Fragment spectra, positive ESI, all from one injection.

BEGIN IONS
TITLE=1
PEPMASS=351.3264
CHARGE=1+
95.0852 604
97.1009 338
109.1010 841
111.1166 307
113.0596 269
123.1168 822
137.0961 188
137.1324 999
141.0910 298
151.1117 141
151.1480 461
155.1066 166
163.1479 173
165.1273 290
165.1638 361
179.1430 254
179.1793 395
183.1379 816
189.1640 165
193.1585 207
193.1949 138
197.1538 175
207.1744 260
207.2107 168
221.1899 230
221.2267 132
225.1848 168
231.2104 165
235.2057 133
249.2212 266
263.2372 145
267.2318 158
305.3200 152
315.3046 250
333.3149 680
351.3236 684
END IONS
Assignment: Composition C23H43O2+; not identified further. (p = 0.98). Observed at 34.8 min.
Peak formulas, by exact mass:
  95.0852 C7H11+
  97.1009 C7H13+
  109.1010 C8H13+
  111.1166 C8H15+
  113.0596 C6H9O2+
  123.1168 C9H15+
  137.0961 C9H13O+
  137.1324 C10H17+
  141.0910 C8H13O2+
  151.1117 C10H15O+
  151.1480 C11H19+
  155.1066 C9H15O2+
  163.1479 C12H19+
  165.1273 C11H17O+
  165.1638 C12H21+
  179.1430 C12H19O+
  179.1793 C13H23+
  183.1379 C11H19O2+
  189.1640 C14H21+
  193.1585 C13H21O+
  193.1949 C14H25+
  197.1538 C12H21O2+
  207.1744 C14H23O+
  207.2107 C15H27+
  221.1899 C15H25O+
  221.2267 C16H29+
  225.1848 C14H25O2+
  235.2057 C16H27O+
  249.2212 C17H29O+
  263.2372 C18H31O+ (loss of C5H12O)
  267.2318 C17H31O2+ (loss of C6H12)
  305.3200 C22H41+ (loss of CH2O2)
  315.3046 C23H39+ (loss of 2 H2O)
  333.3149 C23H41O+ (loss of H2O)
  351.3236 C23H43O2+ (precursor)

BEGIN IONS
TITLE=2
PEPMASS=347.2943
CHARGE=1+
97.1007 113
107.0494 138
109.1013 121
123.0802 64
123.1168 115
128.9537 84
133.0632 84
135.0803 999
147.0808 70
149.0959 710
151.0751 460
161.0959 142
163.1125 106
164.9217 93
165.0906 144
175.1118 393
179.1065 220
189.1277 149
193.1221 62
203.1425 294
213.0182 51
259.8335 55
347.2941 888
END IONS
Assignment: Composition C23H39O2+; not identified further. (p = 0.93). Observed at 34.9 min.
Peak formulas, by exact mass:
  97.1007 C7H13+
  107.0494 C7H7O+
  109.1013 C8H13+
  123.0802 C8H11O+
  123.1168 C9H15+
  135.0803 C9H11O+
  147.0808 C10H11O+
  149.0959 C10H13O+
  151.0751 C9H11O2+
  161.0959 C11H13O+
  163.1125 C11H15O+
  165.0906 C10H13O2+
  175.1118 C12H15O+
  179.1065 C11H15O2+
  189.1277 C13H17O+
  193.1221 C12H17O2+
  203.1425 C14H19O+
  347.2941 C23H39O2+ (precursor)

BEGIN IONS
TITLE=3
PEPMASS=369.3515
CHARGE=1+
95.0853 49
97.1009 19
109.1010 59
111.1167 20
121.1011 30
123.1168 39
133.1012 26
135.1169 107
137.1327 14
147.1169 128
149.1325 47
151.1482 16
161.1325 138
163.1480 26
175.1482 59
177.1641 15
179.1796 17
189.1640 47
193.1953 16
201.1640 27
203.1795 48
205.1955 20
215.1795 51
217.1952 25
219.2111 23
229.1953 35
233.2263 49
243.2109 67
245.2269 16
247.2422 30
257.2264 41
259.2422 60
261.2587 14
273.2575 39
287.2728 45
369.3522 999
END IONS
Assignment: Composition C27H45+; not identified further. Class: Steroids and steroid derivatives. (p = 1.00). Observed at 35.6 min.
Peak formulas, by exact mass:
  95.0853 C7H11+
  97.1009 C7H13+
  109.1010 C8H13+
  111.1167 C8H15+
  121.1011 C9H13+
  123.1168 C9H15+
  133.1012 C10H13+
  135.1169 C10H15+
  137.1327 C10H17+
  147.1169 C11H15+
  149.1325 C11H17+
  151.1482 C11H19+
  161.1325 C12H17+
  163.1480 C12H19+
  175.1482 C13H19+
  177.1641 C13H21+
  179.1796 C13H23+
  189.1640 C14H21+
  193.1953 C14H25+
  201.1640 C15H21+
  203.1795 C15H23+
  205.1955 C15H25+
  215.1795 C16H23+
  217.1952 C16H25+
  219.2111 C16H27+
  229.1953 C17H25+
  233.2263 C17H29+
  243.2109 C18H27+
  245.2269 C18H29+
  247.2422 C18H31+
  257.2264 C19H29+
  259.2422 C19H31+
  273.2575 C20H33+ (loss of C7H12)
  287.2728 C21H35+ (loss of C6H10)
  369.3522 C27H45+ (precursor)

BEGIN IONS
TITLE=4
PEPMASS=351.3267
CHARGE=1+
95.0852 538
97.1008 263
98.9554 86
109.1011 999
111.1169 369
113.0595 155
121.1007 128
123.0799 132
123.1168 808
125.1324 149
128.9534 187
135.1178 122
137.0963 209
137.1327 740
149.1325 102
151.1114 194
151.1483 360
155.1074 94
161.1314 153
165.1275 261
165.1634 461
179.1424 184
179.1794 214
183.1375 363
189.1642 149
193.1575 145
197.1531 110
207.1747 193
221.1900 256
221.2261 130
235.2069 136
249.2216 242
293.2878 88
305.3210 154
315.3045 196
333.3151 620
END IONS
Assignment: Composition C23H43O2+; not identified further. (p = 0.98). Observed at 36.0 min.
Peak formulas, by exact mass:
  95.0852 C7H11+
  97.1008 C7H13+
  109.1011 C8H13+
  111.1169 C8H15+
  113.0595 C6H9O2+
  121.1007 C9H13+
  123.0799 C8H11O+
  123.1168 C9H15+
  125.1324 C9H17+
  137.0963 C9H13O+
  137.1327 C10H17+
  149.1325 C11H17+
  151.1114 C10H15O+
  151.1483 C11H19+
  155.1074 C9H15O2+
  161.1314 C12H17+
  165.1275 C11H17O+
  165.1634 C12H21+
  179.1424 C12H19O+
  179.1794 C13H23+
  183.1375 C11H19O2+
  189.1642 C14H21+
  197.1531 C12H21O2+
  207.1747 C14H23O+
  221.1900 C15H25O+
  221.2261 C16H29+
  249.2216 C17H29O+
  305.3210 C22H41+ (loss of CH2O2)
  315.3045 C23H39+ (loss of 2 H2O)
  333.3151 C23H41O+ (loss of H2O)

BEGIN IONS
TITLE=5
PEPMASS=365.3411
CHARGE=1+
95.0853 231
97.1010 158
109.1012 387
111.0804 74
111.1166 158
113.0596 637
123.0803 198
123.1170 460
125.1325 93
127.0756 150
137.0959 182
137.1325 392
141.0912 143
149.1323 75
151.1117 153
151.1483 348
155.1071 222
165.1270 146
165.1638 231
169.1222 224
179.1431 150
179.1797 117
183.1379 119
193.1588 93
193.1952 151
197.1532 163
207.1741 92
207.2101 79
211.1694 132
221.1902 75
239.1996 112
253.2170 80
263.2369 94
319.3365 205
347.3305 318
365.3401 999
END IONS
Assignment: Composition C24H45O2+; not identified further. (p = 0.96). Observed at 36.5 min.
Peak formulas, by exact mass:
  95.0853 C7H11+
  97.1010 C7H13+
  109.1012 C8H13+
  111.0804 C7H11O+
  111.1166 C8H15+
  113.0596 C6H9O2+
  123.0803 C8H11O+
  123.1170 C9H15+
  125.1325 C9H17+
  127.0756 C7H11O2+
  137.0959 C9H13O+
  137.1325 C10H17+
  141.0912 C8H13O2+
  149.1323 C11H17+
  151.1117 C10H15O+
  151.1483 C11H19+
  155.1071 C9H15O2+
  165.1270 C11H17O+
  165.1638 C12H21+
  169.1222 C10H17O2+
  179.1431 C12H19O+
  179.1797 C13H23+
  183.1379 C11H19O2+
  193.1588 C13H21O+
  193.1952 C14H25+
  197.1532 C12H21O2+
  207.1741 C14H23O+
  207.2101 C15H27+
  211.1694 C13H23O2+
  221.1902 C15H25O+
  239.1996 C15H27O2+
  253.2170 C16H29O2+
  263.2369 C18H31O+
  319.3365 C23H43+ (loss of CH2O2)
  347.3305 C24H43O+ (loss of H2O)
  365.3401 C24H45O2+ (precursor)

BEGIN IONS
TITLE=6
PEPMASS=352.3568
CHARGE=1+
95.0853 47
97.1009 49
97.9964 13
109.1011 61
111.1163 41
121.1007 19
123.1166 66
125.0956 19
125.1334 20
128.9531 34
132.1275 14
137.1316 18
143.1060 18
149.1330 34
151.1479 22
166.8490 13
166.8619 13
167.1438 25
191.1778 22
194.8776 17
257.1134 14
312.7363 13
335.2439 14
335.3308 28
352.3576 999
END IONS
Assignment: Composition C23H46NO+; not identified further. (p = 0.93). Observed at 36.8 min.
Peak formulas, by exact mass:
  95.0853 C7H11+
  97.1009 C7H13+
  109.1011 C8H13+
  111.1163 C8H15+
  121.1007 C9H13+
  123.1166 C9H15+
  125.0956 C8H13O+
  137.1316 C10H17+
  149.1330 C11H17+
  151.1479 C11H19+
  167.1438 C11H19O+
  335.3308 C23H43O+ (loss of NH3)
  352.3576 C23H46NO+ (precursor)

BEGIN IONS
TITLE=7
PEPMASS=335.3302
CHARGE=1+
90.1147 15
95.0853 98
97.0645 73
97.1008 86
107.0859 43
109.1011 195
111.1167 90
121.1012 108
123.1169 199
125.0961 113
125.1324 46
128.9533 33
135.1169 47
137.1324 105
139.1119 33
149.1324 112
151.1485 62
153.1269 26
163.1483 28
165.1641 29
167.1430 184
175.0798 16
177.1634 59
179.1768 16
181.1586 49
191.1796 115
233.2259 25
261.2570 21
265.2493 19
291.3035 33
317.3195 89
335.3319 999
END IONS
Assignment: Composition C23H43O+; not identified further. (p = 1.00). Observed at 37.2 min.
Peak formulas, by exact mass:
  95.0853 C7H11+
  97.0645 C6H9O+
  97.1008 C7H13+
  107.0859 C8H11+
  109.1011 C8H13+
  111.1167 C8H15+
  121.1012 C9H13+
  123.1169 C9H15+
  125.0961 C8H13O+
  125.1324 C9H17+
  135.1169 C10H15+
  137.1324 C10H17+
  139.1119 C9H15O+
  149.1324 C11H17+
  151.1485 C11H19+
  153.1269 C10H17O+
  163.1483 C12H19+
  165.1641 C12H21+
  167.1430 C11H19O+
  177.1634 C13H21+
  181.1586 C12H21O+
  191.1796 C14H23+
  233.2259 C17H29+
  261.2570 C19H33+ (loss of C4H10O)
  291.3035 C21H39+ (loss of C2H4O)
  317.3195 C23H41+ (loss of H2O)
  335.3319 C23H43O+ (precursor)

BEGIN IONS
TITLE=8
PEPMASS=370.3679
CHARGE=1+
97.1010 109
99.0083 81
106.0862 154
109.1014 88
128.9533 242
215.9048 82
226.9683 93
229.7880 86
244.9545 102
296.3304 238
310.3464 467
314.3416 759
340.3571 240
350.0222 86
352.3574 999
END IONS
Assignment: Composition C23H48NO2+; not identified further. (p = 0.96). Observed at 37.7 min.
Peak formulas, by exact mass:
  97.1010 C7H13+
  106.0862 C4H12NO2+
  109.1014 C8H13+
  296.3304 C20H42N+ (loss of C3H6O2)
  310.3464 C21H44N+ (loss of C2H4O2)
  314.3416 C20H44NO+ (loss of C3H4O)
  340.3571 C22H46NO+ (loss of CH2O)
  352.3574 C23H46NO+ (loss of H2O)

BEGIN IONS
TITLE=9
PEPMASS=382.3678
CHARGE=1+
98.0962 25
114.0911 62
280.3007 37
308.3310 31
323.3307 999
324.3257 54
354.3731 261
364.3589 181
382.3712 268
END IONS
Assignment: Likely formula C24H47NO2 ([M+H]+, ion C24H48NO2+). (p = 0.91). Observed at 38.3 min.
Peak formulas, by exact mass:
  114.0911 C6H12NO+
  323.3307 C22H43O+ (loss of C2H5NO)
  324.3257 C21H42NO+ (loss of C3H6O)
  354.3731 C23H48NO+ (loss of CO)
  382.3712 C24H48NO2+ (precursor)

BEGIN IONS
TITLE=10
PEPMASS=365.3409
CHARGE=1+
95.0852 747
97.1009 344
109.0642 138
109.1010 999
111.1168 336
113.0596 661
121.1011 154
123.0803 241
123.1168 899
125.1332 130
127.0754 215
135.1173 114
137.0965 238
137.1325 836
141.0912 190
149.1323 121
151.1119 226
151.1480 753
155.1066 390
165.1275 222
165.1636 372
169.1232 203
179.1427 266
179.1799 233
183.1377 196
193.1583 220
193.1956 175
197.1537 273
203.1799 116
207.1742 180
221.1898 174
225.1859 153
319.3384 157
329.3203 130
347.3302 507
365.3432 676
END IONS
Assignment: Composition C24H45O2+; not identified further. (p = 0.96). Observed at 38.6 min.
Peak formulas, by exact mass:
  95.0852 C7H11+
  97.1009 C7H13+
  109.0642 C7H9O+
  109.1010 C8H13+
  111.1168 C8H15+
  113.0596 C6H9O2+
  121.1011 C9H13+
  123.0803 C8H11O+
  123.1168 C9H15+
  125.1332 C9H17+
  127.0754 C7H11O2+
  135.1173 C10H15+
  137.0965 C9H13O+
  137.1325 C10H17+
  141.0912 C8H13O2+
  149.1323 C11H17+
  151.1119 C10H15O+
  151.1480 C11H19+
  155.1066 C9H15O2+
  165.1275 C11H17O+
  165.1636 C12H21+
  179.1427 C12H19O+
  179.1799 C13H23+
  183.1377 C11H19O2+
  193.1583 C13H21O+
  193.1956 C14H25+
  197.1537 C12H21O2+
  207.1742 C14H23O+
  221.1898 C15H25O+
  329.3203 C24H41+ (loss of 2 H2O)
  347.3302 C24H43O+ (loss of H2O)
  365.3432 C24H45O2+ (precursor)

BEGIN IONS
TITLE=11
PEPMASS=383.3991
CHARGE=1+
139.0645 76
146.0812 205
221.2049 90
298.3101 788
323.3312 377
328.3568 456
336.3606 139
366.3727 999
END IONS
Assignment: Likely formula C24H50N2O ([M+H]+, ion C24H51N2O+). (p = 0.74). Observed at 38.8 min.
Peak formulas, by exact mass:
  298.3101 C19H40NO+ (loss of C5H11N)
  323.3312 C22H43O+ (loss of C2H8N2)
  328.3568 C21H46NO+ (loss of C3H5N)
  366.3727 C24H48NO+ (loss of NH3)
Possible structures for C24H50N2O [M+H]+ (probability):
  CCCCCCCCCCCCCCCCCCNCCCCNC(C)=O 0.11
  CCCCCCCCCCCCCCCCCCC(=O)NCCCCCN (in silico) 0.07
  N-(2-aminoethyl)docosanamide, CCCCCCCCCCCCCCCCCCCCCC(=O)NCCN 0.04
  not listed 0.78

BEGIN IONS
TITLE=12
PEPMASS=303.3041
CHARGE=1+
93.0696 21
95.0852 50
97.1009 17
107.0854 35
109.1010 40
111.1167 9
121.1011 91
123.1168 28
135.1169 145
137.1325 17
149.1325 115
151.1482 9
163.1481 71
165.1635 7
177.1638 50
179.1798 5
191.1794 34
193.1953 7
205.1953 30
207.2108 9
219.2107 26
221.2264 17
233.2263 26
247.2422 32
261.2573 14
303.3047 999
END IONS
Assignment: Composition C22H39+; not identified further. (p = 1.00). Observed at 38.8 min.
Peak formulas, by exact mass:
  93.0696 C7H9+
  95.0852 C7H11+
  97.1009 C7H13+
  107.0854 C8H11+
  109.1010 C8H13+
  111.1167 C8H15+
  121.1011 C9H13+
  123.1168 C9H15+
  135.1169 C10H15+
  137.1325 C10H17+
  149.1325 C11H17+
  151.1482 C11H19+
  163.1481 C12H19+
  165.1635 C12H21+
  177.1638 C13H21+
  191.1794 C14H23+
  193.1953 C14H25+
  205.1953 C15H25+ (loss of C7H14)
  207.2108 C15H27+ (loss of C7H12)
  219.2107 C16H27+ (loss of C6H12)
  221.2264 C16H29+ (loss of C6H10)
  233.2263 C17H29+ (loss of C5H10)
  247.2422 C18H31+ (loss of C4H8)
  261.2573 C19H33+ (loss of C3H6)
  303.3047 C22H39+ (precursor)
Possible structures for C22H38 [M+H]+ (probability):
  CCC=CCC=CCC=CCC=CCCCCCCCCC (in silico) 0.11
  not listed 0.89

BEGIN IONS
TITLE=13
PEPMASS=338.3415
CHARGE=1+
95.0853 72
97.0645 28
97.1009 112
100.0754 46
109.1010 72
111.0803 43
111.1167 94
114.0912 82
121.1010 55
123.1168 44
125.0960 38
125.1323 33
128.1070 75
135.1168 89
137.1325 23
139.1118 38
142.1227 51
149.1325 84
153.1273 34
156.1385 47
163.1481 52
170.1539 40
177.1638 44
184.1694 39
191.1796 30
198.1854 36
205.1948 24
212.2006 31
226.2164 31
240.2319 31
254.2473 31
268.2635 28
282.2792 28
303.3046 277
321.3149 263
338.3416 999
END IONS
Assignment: C22H43NO, seen as [M+H]+: FA 22:1 amide. The chain is known only by its carbons and double bonds. Class: fatty acid amide. Observed at 40.7 min.
Peak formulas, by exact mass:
  97.1009 C7H13+
  109.1010 C8H13+
  111.1167 C8H15+
  114.0912 C6H12NO+
  121.1010 C9H13+
  123.1168 C9H15+
  125.1323 C9H17+
  128.1070 C7H14NO+
  135.1168 C10H15+
  137.1325 C10H17+
  139.1118 C9H15O+
  142.1227 C8H16NO+
  149.1325 C11H17+
  153.1273 C10H17O+
  156.1385 C9H18NO+
  163.1481 C12H19+
  170.1539 C10H20NO+
  177.1638 C13H21+
  184.1694 C11H22NO+
  198.1854 C12H24NO+
  212.2006 C13H26NO+
  226.2164 C14H28NO+
  240.2319 C15H30NO+ (loss of C7H14)
  254.2473 C16H32NO+ (loss of C6H12)
  268.2635 C17H34NO+ (loss of C5H10)
  282.2792 C18H36NO+ (loss of C4H8)
  303.3046 C22H39+ (loss of H2O + NH3)
  321.3149 C22H41O+ (loss of NH3)
  338.3416 C22H44NO+ (precursor)

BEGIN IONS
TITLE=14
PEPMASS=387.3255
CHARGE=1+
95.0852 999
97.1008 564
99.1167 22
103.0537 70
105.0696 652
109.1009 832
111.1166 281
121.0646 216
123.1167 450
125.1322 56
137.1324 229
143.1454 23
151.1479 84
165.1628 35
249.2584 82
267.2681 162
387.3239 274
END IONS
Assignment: Composition C26H43O2+; not identified further. (p = 0.99). Observed at 45.0 min.
Peak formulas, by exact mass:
  95.0852 C7H11+
  97.1008 C7H13+
  103.0537 C8H7+
  105.0696 C8H9+
  109.1009 C8H13+
  111.1166 C8H15+
  121.0646 C8H9O+
  123.1167 C9H15+
  125.1322 C9H17+
  137.1324 C10H17+
  151.1479 C11H19+
  249.2584 C18H33+
  267.2681 C18H35O+
  387.3239 C26H43O2+ (precursor)
Possible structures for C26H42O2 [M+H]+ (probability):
  2-phenylethenyl octadecanoate, CCCCCCCCCCCCCCCCCC(=O)OC=Cc1ccccc1 0.22
  1-Phenyl-1,3-eicosanedione, CCCCCCCCCCCCCCCCCC(=O)CC(=O)c1ccccc1 0.13
  (4-ethenylphenyl) octadecanoate, C=Cc1ccc(OC(=O)CCCCCCCCCCCCCCCCC)cc1 0.07
  not listed 0.58

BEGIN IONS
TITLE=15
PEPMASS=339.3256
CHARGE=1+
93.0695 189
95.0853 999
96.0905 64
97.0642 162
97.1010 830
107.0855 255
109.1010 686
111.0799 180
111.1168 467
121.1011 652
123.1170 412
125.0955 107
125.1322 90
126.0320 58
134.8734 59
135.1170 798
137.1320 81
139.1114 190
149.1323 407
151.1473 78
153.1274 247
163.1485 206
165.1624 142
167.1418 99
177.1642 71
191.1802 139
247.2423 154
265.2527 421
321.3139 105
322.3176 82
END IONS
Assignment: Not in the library, but it fragments like FA 18:1 ethyl ester offset by +28.0313 = +C2H4. 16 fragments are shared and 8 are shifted. That gives C22H42O2 ([M+H]+). Suggests C2H4 more (chain two carbons longer, or two methyls). The formula is firmer than the structure. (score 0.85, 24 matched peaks). Observed at 46.1 min.
Peak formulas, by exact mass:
  93.0695 C7H9+
  95.0853 C7H11+
  97.0642 C6H9O+
  97.1010 C7H13+
  107.0855 C8H11+
  109.1010 C8H13+
  111.0799 C7H11O+
  111.1168 C8H15+
  121.1011 C9H13+
  123.1170 C9H15+
  125.0955 C8H13O+
  125.1322 C9H17+
  135.1170 C10H15+
  137.1320 C10H17+
  139.1114 C9H15O+
  149.1323 C11H17+
  151.1473 C11H19+
  153.1274 C10H17O+
  163.1485 C12H19+
  177.1642 C13H21+
  265.2527 C18H33O+ (loss of C4H10O)

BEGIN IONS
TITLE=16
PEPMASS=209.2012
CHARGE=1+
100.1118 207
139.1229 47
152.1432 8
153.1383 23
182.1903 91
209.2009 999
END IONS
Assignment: Likely formula C13H24N2 ([M+H]+, ion C13H25N2+). (p = 0.82). Observed at 46.4 min.
Peak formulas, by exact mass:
  100.1118 C6H14N+
  139.1229 C8H15N2+ (loss of C5H10)
  153.1383 C9H17N2+ (loss of C4H8)
  182.1903 C12H24N+ (loss of HCN)
  209.2009 C13H25N2+ (precursor)

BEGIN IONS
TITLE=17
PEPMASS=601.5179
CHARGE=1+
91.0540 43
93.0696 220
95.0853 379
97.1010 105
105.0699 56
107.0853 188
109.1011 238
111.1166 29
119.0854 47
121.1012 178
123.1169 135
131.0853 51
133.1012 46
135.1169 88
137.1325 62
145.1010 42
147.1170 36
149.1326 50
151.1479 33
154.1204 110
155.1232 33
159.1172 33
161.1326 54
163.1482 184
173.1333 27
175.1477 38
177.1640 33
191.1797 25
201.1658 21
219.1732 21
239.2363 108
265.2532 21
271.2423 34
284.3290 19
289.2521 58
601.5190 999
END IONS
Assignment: Likely formula C39H70O5 ([M+H-H2O]+, ion C39H69O4+). Class: Glycerolipids. (p = 0.96). Observed at 47.3 min.
Peak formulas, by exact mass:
  91.0540 C7H7+
  93.0696 C7H9+
  95.0853 C7H11+
  97.1010 C7H13+
  105.0699 C8H9+
  107.0853 C8H11+
  109.1011 C8H13+
  111.1166 C8H15+
  119.0854 C9H11+
  121.1012 C9H13+
  123.1169 C9H15+
  131.0853 C10H11+
  133.1012 C10H13+
  135.1169 C10H15+
  137.1325 C10H17+
  145.1010 C11H13+
  147.1170 C11H15+
  149.1326 C11H17+
  151.1479 C11H19+
  159.1172 C12H15+
  161.1326 C12H17+
  163.1482 C12H19+
  173.1333 C13H17+
  175.1477 C13H19+
  177.1640 C13H21+
  191.1797 C14H23+
  219.1732 C15H23O+
  239.2363 C16H31O+
  265.2532 C18H33O+
  271.2423 C20H31+
  289.2521 C20H33O+
  601.5190 C39H69O4+ (precursor)

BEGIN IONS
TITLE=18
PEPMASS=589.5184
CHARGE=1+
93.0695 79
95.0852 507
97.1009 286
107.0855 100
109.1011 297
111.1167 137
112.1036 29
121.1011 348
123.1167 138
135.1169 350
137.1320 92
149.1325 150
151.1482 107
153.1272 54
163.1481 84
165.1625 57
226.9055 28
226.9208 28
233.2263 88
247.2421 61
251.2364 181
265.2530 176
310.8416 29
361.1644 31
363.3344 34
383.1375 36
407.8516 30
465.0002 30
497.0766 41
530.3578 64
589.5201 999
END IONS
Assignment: Composition C38H69O4+; not identified further. Class: Glycerolipids. (p = 0.99). Observed at 47.5 min.
Peak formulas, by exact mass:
  93.0695 C7H9+
  95.0852 C7H11+
  97.1009 C7H13+
  107.0855 C8H11+
  109.1011 C8H13+
  111.1167 C8H15+
  121.1011 C9H13+
  123.1167 C9H15+
  135.1169 C10H15+
  137.1320 C10H17+
  149.1325 C11H17+
  151.1482 C11H19+
  153.1272 C10H17O+
  163.1481 C12H19+
  233.2263 C17H29+
  247.2421 C18H31+
  251.2364 C17H31O+
  265.2530 C18H33O+
  589.5201 C38H69O4+ (precursor)

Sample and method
Organism: Homo sapiens
Mass spectrometer: LTQ Orbitrap Velos
This injection: time: 0 h; treatment: mock infection (no virus); material: primary lung fibroblasts; method: lipidomics LC-MS/MS, positive mode, HSS T3, LTQ Orbitrap Velos
Title: Primary human fibroblasts lipidome response to an icMERS coronavirus
Repository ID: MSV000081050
